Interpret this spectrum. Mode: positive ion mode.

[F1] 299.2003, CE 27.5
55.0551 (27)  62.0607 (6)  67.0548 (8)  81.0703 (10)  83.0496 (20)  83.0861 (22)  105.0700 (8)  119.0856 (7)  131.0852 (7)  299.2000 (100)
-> Ion formula C20H27O2+; adduct and structure open. (p = 1.00).
Peaks:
m/z 55.0551 C4H7+
m/z 67.0548 C5H7+
m/z 81.0703 C6H9+
m/z 83.0496 C5H7O+
m/z 83.0861 C6H11+
m/z 105.0700 C8H9+
m/z 119.0856 C9H11+
m/z 131.0852 C10H11+
m/z 299.2000 C20H27O2+ precursor
Candidates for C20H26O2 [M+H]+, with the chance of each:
Norethindrone, C#CC1(O)CCC2C3CCC4=CC(=O)CCC4C3CCC21C (0.14)
not listed (0.86)

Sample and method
Organism listed for the study: Ginkgo biloba
Acquired on: Q Exactive
Study: Reference metabolome of Ginkgo biloba, several tissues, redundant spectra removed
